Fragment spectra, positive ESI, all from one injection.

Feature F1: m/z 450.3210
55.055 | 27.34 = C4H7+ / 67.054 | 22.80 = C5H7+ /
76.039 | 28.39 = C2H6NO2+ / 79.054 | 35.18 = C6H7+ /
81.070 | 22.06 = C6H9+ / 91.054 | 52.73 = C7H7+ /
93.070 | 8.49 = C7H9+ / 105.070 | 27.12 = C8H9+ /
414.301 | 100.00 = C26H40NO3+ (loss of 2 H2O) / 415.304 | 21.73
Call: The ion is C26H44NO5+. Class: Steroids and steroid derivatives. Confidence 1.00. Observed at 9.0 min.

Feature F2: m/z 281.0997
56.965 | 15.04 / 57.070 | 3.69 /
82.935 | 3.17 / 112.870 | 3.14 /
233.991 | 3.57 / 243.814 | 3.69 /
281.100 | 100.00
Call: No annotation. Observed at 6.9 min.

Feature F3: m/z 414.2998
55.055 | 22.34 = C4H7+ / 67.054 | 22.50 = C5H7+ /
76.039 | 37.92 = C2H6NO2+ / 79.054 | 27.47 = C6H7+ /
81.070 | 18.51 = C6H9+ / 91.054 | 38.77 = C7H7+ /
95.049 | 13.75 = C6H7O+ / 105.070 | 20.18 = C8H9+ /
201.163 | 15.30 = C15H21+ / 414.300 | 100.00 = C26H40NO3+ (precursor)
Call: The ion is C26H40NO3+. Class: Steroids and steroid derivatives. Confidence 1.00. Observed at 10.1 min.

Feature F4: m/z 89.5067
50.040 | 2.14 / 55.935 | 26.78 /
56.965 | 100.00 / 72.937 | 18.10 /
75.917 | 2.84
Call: Unknown. Observed at 7.3 min.

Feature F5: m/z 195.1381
53.003 | 24.67 = C3HO+ / 55.018 | 13.81 = C3H3O+ /
55.055 | 100.00 = C4H7+ / 67.054 | 70.95 = C5H7+ /
69.070 | 41.75 = C5H9+ / 79.054 | 11.46 = C6H7+ /
81.070 | 63.53 = C6H9+ / 84.044 | 24.71 /
93.070 | 13.76 = C7H9+ / 95.086 | 44.41 = C7H11+
Call: The ion is C12H19O2+. Confidence 1.00. Observed at 8.7 min.

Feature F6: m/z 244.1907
55.055 | 32.96 = C4H7+ / 57.070 | 12.70 = C4H9+ /
67.054 | 10.27 = C5H7+ / 69.070 | 20.61 = C5H9+ /
79.054 | 9.03 = C6H7+ / 81.070 | 16.49 = C6H9+ /
83.086 | 14.93 = C6H11+ / 95.086 | 12.23 = C7H11+ /
226.180 | 100.00 = C13H24NO2+ (loss of H2O) / 227.184 | 14.59
Call: Ion C13H26NO3+, likely [M+H]+ of C13H25NO3; structure open. Class: Fatty Acyls. Confidence 0.99. Observed at 8.9 min.

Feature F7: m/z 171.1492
55.055 | 81.45 = C4H7+ / 55.935 | 78.76 /
56.965 | 26.05 / 71.929 | 35.77 /
72.044 | 100.00 = C3H6NO+ (loss of C6H13N) / 89.071 | 49.12 = C3H9N2O+ (loss of C6H10) /
97.008 | 25.66 / 125.961 | 31.23 /
148.977 | 44.95 / 171.149 | 47.31 = C9H19N2O+ (precursor)
Call: Ion C9H19N2O+, likely [M+H]+ of C9H18N2O; structure open. Confidence 0.93. Observed at 7.6 min.
Chance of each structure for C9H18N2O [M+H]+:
3-Cyclohexyl-1,1-dimethylurea, CN(C)C(=O)NC1CCCCC1 (0.30)
N,N,4,4,6-pentamethyl-5,6-dihydro-1,3-oxazin-2-amine, CC1CC(C)(C)N=C(N(C)C)O1 (0.03)
not listed (0.67)

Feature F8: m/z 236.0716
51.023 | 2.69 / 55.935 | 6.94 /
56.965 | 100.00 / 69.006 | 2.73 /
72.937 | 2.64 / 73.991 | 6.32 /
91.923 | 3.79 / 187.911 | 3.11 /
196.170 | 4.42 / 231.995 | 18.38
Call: No confident match or formula. Observed at 8.9 min.

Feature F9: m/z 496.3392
56.050 | 8.34 = C3H6N+ / 58.066 | 6.02 = C3H8N+ /
60.081 | 36.74 = C3H10N+ / 71.073 | 29.61 /
86.096 | 35.06 = C5H12N+ / 98.984 | 24.29 = H4O4P+ /
104.107 | 100.00 = C5H14NO+ / 130.960 | 5.22 /
184.073 | 79.39 = C5H15NO4P+ / 496.339 | 41.31 = C24H51NO7P+ (precursor)
Call: Level 3: LPC 16:0 | C24H50NO7P | [M+H]+. Branching and the place of the chain on the backbone are not determined. Observed at 8.5 min.

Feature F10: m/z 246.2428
53.003 | 3.14 / 56.965 | 9.63 /
57.070 | 34.67 = C4H9+ / 70.065 | 30.88 /
88.076 | 28.71 / 102.091 | 4.74 /
106.086 | 5.33 / 124.087 | 4.10 /
238.780 | 2.63 / 246.243 | 100.00 = C14H32NO2+ (precursor)
Call: The ion is C14H32NO2+. Confidence 1.00. Observed at 9.1 min.

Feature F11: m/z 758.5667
60.081 | 15.41 = C3H10N+ / 71.073 | 11.41 /
86.096 | 59.67 = C5H12N+ / 98.984 | 7.27 = H4O4P+ /
125.000 | 33.35 = C2H6O4P+ / 184.073 | 100.00 = C5H15NO4P+ /
758.568 | 2.75 = C42H81NO8P+ (precursor)
Call: Fragments are those of a phosphatidylcholine. Mass fits PC 34:2, C42H80NO8P, as [M+H]+. Observed at 10.1 min.

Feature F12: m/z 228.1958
51.023 | 35.94 = C4H3+ / 55.055 | 96.29 = C4H7+ /
56.965 | 39.77 / 67.054 | 100.00 = C5H7+ /
69.070 | 33.08 = C5H9+ / 81.070 | 66.06 = C6H9+ /
83.085 | 38.55 = C6H11+ / 95.086 | 95.56 = C7H11+ /
109.101 | 33.47 = C8H13+ / 175.148 | 45.29 = C13H19+ (loss of 2 H2O + NH3)
Call: The ion is C13H26NO2+. Confidence 1.00. Observed at 10.1 min.

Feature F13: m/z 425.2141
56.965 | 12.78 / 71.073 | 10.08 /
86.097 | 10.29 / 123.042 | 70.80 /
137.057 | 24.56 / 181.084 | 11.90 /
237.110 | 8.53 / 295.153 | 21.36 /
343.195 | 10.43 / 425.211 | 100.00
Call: No confident match or formula. Observed at 10.0 min.

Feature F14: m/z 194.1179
50.016 | 27.44 = C4H2+• / 51.023 | 50.91 = C4H3+ /
55.055 | 13.70 = C4H7+ / 56.965 | 14.82 /
67.054 | 27.58 = C5H7+ / 91.054 | 15.13 = C7H7+ /
106.065 | 27.48 = C7H8N+ (loss of C4H8O2) / 121.089 | 64.14 = C8H11N+• /
148.112 | 100.00 = C10H14N+ (loss of CH2O2) / 194.118 | 48.75 = C11H16NO2+ (precursor)
Call: Ion C11H16NO2+, likely [M+H]+ of C11H15NO2; structure open. Class: Carboxylic acids and derivatives. Confidence 0.99. Observed at 8.0 min.

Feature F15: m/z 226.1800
55.055 | 94.29 = C4H7+ / 57.070 | 31.91 = C4H9+ /
67.054 | 27.73 = C5H7+ / 69.070 | 40.99 = C5H9+ /
81.070 | 39.21 = C6H9+ / 83.086 | 32.76 = C6H11+ /
95.086 | 26.68 = C7H11+ / 163.148 | 26.86 = C12H19+ (loss of CH5NO2) /
180.175 | 40.21 = C12H22N+ (loss of CH2O2) / 226.180 | 100.00 = C13H24NO2+ (precursor)
Call: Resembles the [M+H-H2O]+ spectrum of FA 13:1;O2 (m/z 227.1642); the precursor differs by +HN -O. Ion formula C13H24NO2+. Suggests O replaced by NH (such as acid to amide). Treat the relationship as a lead only. Observed at 8.9 min.

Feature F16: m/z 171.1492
55.055 | 100.00 = C4H7+ / 55.935 | 51.42 /
56.965 | 18.32 / 69.070 | 37.28 = C5H9+ /
71.930 | 31.64 / 72.044 | 90.58 = C3H6NO+ (loss of C6H13N) /
72.937 | 17.63 / 89.071 | 64.21 = C3H9N2O+ (loss of C6H10) /
148.977 | 37.26 / 171.149 | 58.79 = C9H19N2O+ (precursor)
Call: Ion C9H19N2O+, likely [M+H]+ of C9H18N2O; structure open. Confidence 0.94. Observed at 7.9 min.
Chance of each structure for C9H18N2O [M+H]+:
3-Cyclohexyl-1,1-dimethylurea, CN(C)C(=O)NC1CCCCC1 (0.31)
N,N,4,4,6-pentamethyl-5,6-dihydro-1,3-oxazin-2-amine, CC1CC(C)(C)N=C(N(C)C)O1 (0.03)
not listed (0.66)

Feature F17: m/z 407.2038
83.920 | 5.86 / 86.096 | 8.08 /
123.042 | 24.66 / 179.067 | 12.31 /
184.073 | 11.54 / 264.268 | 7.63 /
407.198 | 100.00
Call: Unknown. Observed at 10.1 min.

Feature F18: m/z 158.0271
50.016 | 64.36 = C4H2+• / 51.023 | 46.12 = C4H3+ /
53.039 | 71.34 = C4H5+ / 55.935 | 31.69 /
77.039 | 19.82 = C6H5+ (loss of H3NO2S) / 87.092 | 35.45 /
95.049 | 100.00 = C6H7O+ (loss of HNOS) / 97.008 | 36.82 /
125.003 | 27.25 / 141.001 | 35.47 = C6H5O2S+ (loss of NH3)
Call: The ion is C6H8NO2S+. Class: Benzene and substituted derivatives. Confidence 1.00. Observed at 6.8 min.

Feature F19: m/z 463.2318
85.028 | 14.37 = C4H5O2+ / 95.013 | 9.41 = C5H3O2+ /
103.054 | 29.44 = C8H7+ / 115.054 | 9.75 = C9H7+ /
141.018 | 70.56 = C6H5O4+ / 191.106 | 78.47 = C12H15O2+ /
205.122 | 52.29 = C13H17O2+ / 245.151 | 12.45 /
287.201 | 100.00 = C19H27O2+ / 463.229 | 65.87 = C25H35O8+ (precursor)
Call: The ion is C25H35O8+. Confidence 0.91. Observed at 10.2 min.

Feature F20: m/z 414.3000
53.039 | 15.37 = C4H5+ / 55.055 | 30.96 = C4H7+ /
67.054 | 27.88 = C5H7+ / 76.039 | 40.26 = C2H6NO2+ /
79.054 | 31.13 = C6H7+ / 81.070 | 21.89 = C6H9+ /
91.054 | 42.07 = C7H7+ / 95.049 | 17.57 = C6H7O+ /
105.070 | 17.59 = C8H9+ / 414.301 | 100.00 = C26H40NO3+ (precursor)
Call: The ion is C26H40NO3+. Class: Steroids and steroid derivatives. Confidence 1.00. Observed at 9.0 min.

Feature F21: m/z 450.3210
53.039 | 26.32 / 55.055 | 46.46 = C4H7+ /
67.054 | 54.15 = C5H7+ / 76.039 | 57.47 = C2H6NO2+ /
79.054 | 53.96 = C6H7+ / 81.070 | 29.98 = C6H9+ /
91.054 | 73.49 = C7H7+ / 105.070 | 38.89 = C8H9+ /
414.301 | 100.00 = C26H40NO3+ (loss of 2 H2O) / 432.310 | 87.21 = C26H42NO4+ (loss of H2O)
Call: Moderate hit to Glycoursodeoxycholic acid, CC(CCC(=O)NCC(=O)O)C1CCC2C3C(O)CC4CC(O)CCC4(C)C3CCC12C; C26H43NO5 as [M+H]+. The formula is firmer than the structure. Alternative with the same formula: glycodeoxycholic acid (CC(CCC(=O)NCC(=O)O)C1CCC2C3CCC4CC(O)CCC4(C)C3CC(O)C12C). Compound class: Lipids and lipid-like molecules / Steroids and steroid derivatives. Observed at 10.1 min.

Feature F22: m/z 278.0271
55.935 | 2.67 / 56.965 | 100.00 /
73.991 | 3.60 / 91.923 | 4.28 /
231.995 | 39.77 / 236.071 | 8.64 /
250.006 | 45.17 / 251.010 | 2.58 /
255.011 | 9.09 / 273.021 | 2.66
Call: Unknown. Observed at 9.6 min.

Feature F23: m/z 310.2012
51.023 | 7.03 = C4H3+ / 56.965 | 9.25 /
60.081 | 9.15 = C3H10N+ / 79.054 | 7.18 = C6H7+ /
85.028 | 100.00 = C4H5O2+ / 121.101 | 7.09 = C9H13+ /
123.042 | 23.71 / 137.057 | 32.06 /
181.084 | 34.06 / 310.202 | 37.60 = C17H28NO4+ (precursor)
Call: The ion is C17H28NO4+. Class: Fatty Acyls. Confidence 0.99. Observed at 8.3 min.

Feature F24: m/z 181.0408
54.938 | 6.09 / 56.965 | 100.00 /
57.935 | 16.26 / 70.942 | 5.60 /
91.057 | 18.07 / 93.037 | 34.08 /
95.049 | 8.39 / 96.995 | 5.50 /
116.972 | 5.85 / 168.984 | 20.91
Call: No confident match or formula. Observed at 9.7 min.

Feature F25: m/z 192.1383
50.015 | 4.89 / 51.023 | 4.72 /
53.003 | 11.63 / 65.039 | 20.28 = C5H5+ /
67.054 | 5.43 / 72.044 | 12.23 = C3H6NO+ /
91.054 | 58.25 = C7H7+ (piece *c1cccc(C)c1) / 109.065 | 36.01 = C7H9O+ (loss of C5H9N) /
119.049 | 100.00 = C8H7O+ (piece *C(=O)c1cccc(C)c1) / 192.138 | 84.03 = C12H18NO+ (precursor)
Call: Level 2: DEET | C12H17NO | [M+H]+ | CCN(CC)C(=O)c1cccc(C)c1. Belongs to Benzenoids / Benzene and substituted derivatives. Observed at 9.6 min.

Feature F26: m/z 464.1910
94.041 | 15.47 = C6H6O+• / 115.054 | 61.43 = C9H7+ /
122.036 | 8.33 / 131.049 | 16.32 = C9H7O+ /
137.060 | 14.72 = C8H9O2+ / 203.070 | 77.69 = C12H11O3+ /
204.073 | 8.10 / 288.159 | 100.00 = C17H22NO3+ /
289.163 | 15.33 / 464.191 | 53.08 = C23H30NO9+ (precursor)
Call: Ion C23H30NO9+, likely [M+H]+ of C23H29NO9; structure open. Class: Organooxygen compounds. Confidence 0.92. Observed at 7.5 min.
Chance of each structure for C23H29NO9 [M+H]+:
COc1cc(C=CC=CC(=O)N2CCCCC2)ccc1OC1OC(C(=O)O)C(O)C(O)C1O (in silico) (0.22)
not listed (0.78)

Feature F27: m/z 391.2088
56.965 | 7.53 / 57.070 | 23.49 = C4H9+ /
65.039 | 34.69 = C5H5+ / 71.086 | 27.64 = C5H11+ /
149.023 | 100.00 = C8H5O3+ / 167.034 | 11.44 = C8H7O4+ /
221.115 | 59.28 = C11H18NaO3+ / 222.118 | 7.11 /
279.156 | 5.47 = C14H24NaO4+ / 391.212 | 6.28 = C20H32NaO6+ (precursor)
Call: Ion C20H32NaO6+, likely [M+Na]+ of C20H32O6; structure open. Confidence 0.92. Observed at 9.0 min.

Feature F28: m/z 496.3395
58.065 | 5.57 = C3H8N+ / 60.081 | 28.47 = C3H10N+ /
71.073 | 37.08 / 86.096 | 37.50 = C5H12N+ /
91.922 | 5.37 / 98.984 | 19.79 = H4O4P+ /
104.107 | 100.00 = C5H14NO+ / 125.000 | 8.33 = C2H6O4P+ /
184.074 | 68.70 = C5H15NO4P+ / 496.340 | 36.91 = C24H51NO7P+ (precursor)
Call: Level 3: LPC 16:0 | C24H50NO7P | [M+H]+. The spectrum gives chain length, not branching or attachment site. Observed at 8.9 min.

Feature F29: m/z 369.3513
55.055 | 28.78 = C4H7+ / 67.054 | 28.96 = C5H7+ /
79.054 | 27.61 = C6H7+ / 81.070 | 38.65 = C6H9+ /
91.054 | 25.81 = C7H7+ / 95.085 | 35.77 = C7H11+ /
109.101 | 35.06 = C8H13+ / 147.117 | 44.12 = C11H15+ /
161.132 | 33.96 = C12H17+ / 369.352 | 100.00 = C27H45+ (precursor)
Call: The ion is C27H45+. Class: Steroids and steroid derivatives. Confidence 1.00. Observed at 10.1 min.
Chance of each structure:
Cholestan-3-One, CC(C)CCCC(C)C1CCC2C3CCC4CC(=O)CCC4(C)C3CCC12C as [M+H-H2O]+ (0.18)
5-beta-cholestan-3-beta,6-beta-diol, CC(C)CCCC(C)C1CCC2C3CC(O)C4CC(O)CCC4(C)C3CCC12C as [M+H-2H2O]+ (0.07)
5beta-cholestane-3alpha,7alpha-diol, CC(C)CCCC(C)C1CCC2C3C(O)CC4CC(O)CCC4(C)C3CCC12C as [M+H-2H2O]+ (0.06)
5alpha-Hydroxycholesterol, CC(C)CCCC(C)C1CCC2C3CCC4(O)CC(O)CCC4(C)C3CCC12C as [M+H-2H2O]+ (0.06)
CC(C)CCCC(C)C1CCC2C3CCC4CC(O)CC(O)C4(C)C3CCC12C as [M+H-2H2O]+ (0.05)
not listed (0.58)

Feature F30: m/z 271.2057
51.023 | 31.59 = C4H3+ / 53.039 | 20.18 = C4H5+ /
56.965 | 21.20 / 79.054 | 23.45 = C6H7+ /
81.070 | 21.56 = C6H9+ / 91.054 | 24.99 = C7H7+ /
97.065 | 34.11 = C6H9O+ / 105.070 | 22.24 = C8H9+ /
253.195 | 23.25 = C19H25+ (loss of H2O) / 271.205 | 100.00 = C19H27O+ (precursor)
Call: The ion is C19H27O+. Class: Steroids and steroid derivatives. Confidence 1.00. Observed at 8.4 min.
Chance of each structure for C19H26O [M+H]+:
CC12CCC3C(C=CC4=CCCCC43C)C1CCC2=O (0.26)
not listed (0.74)

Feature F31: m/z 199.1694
53.039 | 18.13 = C4H5+ / 55.055 | 100.00 = C4H7+ /
55.935 | 31.65 / 57.070 | 36.29 = C4H9+ /
69.070 | 45.44 = C5H9+ / 74.096 | 16.92 /
83.086 | 25.00 = C6H11+ / 95.049 | 18.37 = C6H7O+ /
97.008 | 23.85 / 141.000 | 16.90
Call: Ion C12H23O2+, likely [M+H]+ of C12H22O2; structure open. Confidence 0.93. Observed at 9.3 min.
Chance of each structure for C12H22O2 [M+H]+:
Citronellyloxyacetaldehyde, CC(C)=CCCC(C)CCOCC=O (0.19)
Citronellyl acetate, CC(=O)OCCC(C)CCC=C(C)C (0.09)
not listed (0.72)

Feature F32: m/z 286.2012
55.055 | 9.07 = C4H7+ / 57.034 | 4.84 = C3H5O+ /
60.081 | 12.92 = C3H10N+ / 85.028 | 100.00 = C4H5O2+ /
86.032 | 4.88 / 227.128 | 2.20 /
286.201 | 38.16 = C15H28NO4+ (precursor)
Call: acylcarnitine; CAR 8:1; C15H27NO4; [M+H]+. Observed at 7.5 min.

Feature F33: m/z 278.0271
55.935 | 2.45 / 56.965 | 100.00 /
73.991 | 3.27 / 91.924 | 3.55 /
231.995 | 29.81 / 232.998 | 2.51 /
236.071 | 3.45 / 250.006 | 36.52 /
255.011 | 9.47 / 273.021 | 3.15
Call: Unassigned. Observed at 9.2 min.

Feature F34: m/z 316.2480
56.965 | 2.82 / 57.034 | 2.47 = C3H5O+ /
58.065 | 3.52 / 60.081 | 13.05 = C3H10N+ /
84.960 | 2.16 / 85.028 | 100.00 = C4H5O2+ /
86.032 | 2.82 / 257.175 | 2.57 /
258.177 | 2.11 / 316.249 | 42.02 = C17H34NO4+ (precursor)
Call: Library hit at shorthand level: CAR 10:0 | C17H33NO4 | [M+H]+. Compound class: acylcarnitine. Observed at 10.0 min.

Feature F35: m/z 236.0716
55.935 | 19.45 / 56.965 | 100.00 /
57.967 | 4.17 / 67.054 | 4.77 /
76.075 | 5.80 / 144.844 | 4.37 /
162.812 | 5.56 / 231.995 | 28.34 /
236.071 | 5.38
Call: No annotation. Observed at 8.5 min.

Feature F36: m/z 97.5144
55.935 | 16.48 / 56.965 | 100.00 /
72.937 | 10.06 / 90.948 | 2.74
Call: Unassigned. Observed at 9.1 min.

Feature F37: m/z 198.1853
51.023 | 3.39 = C4H3+ / 53.003 | 3.27 = C3HO+ /
55.055 | 35.35 = C4H7+ / 56.965 | 4.05 /
57.070 | 12.36 = C4H9+ / 69.070 | 14.00 = C5H9+ /
83.086 | 7.71 = C6H11+ / 97.008 | 13.65 /
125.003 | 3.84 / 198.186 | 100.00 = C12H24NO+ (precursor)
Call: The ion is C12H24NO+. Confidence 1.00. Observed at 8.6 min.

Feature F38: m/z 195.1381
53.003 | 26.61 = C3HO+ / 55.055 | 100.00 = C4H7+ /
57.070 | 67.48 = C4H9+ / 67.054 | 76.07 = C5H7+ /
69.070 | 30.15 = C5H9+ / 81.070 | 59.72 = C6H9+ /
84.044 | 26.42 / 93.070 | 24.74 = C7H9+ /
95.085 | 58.45 = C7H11+ / 109.101 | 22.07 = C8H13+ (loss of C4H6O2)
Call: The ion is C12H19O2+. Confidence 1.00. Observed at 9.8 min.

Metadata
Organism: Homo sapiens
MS platform: Q Exactive
Clinical group: first episode psychosis
Material: plasma
Dataset: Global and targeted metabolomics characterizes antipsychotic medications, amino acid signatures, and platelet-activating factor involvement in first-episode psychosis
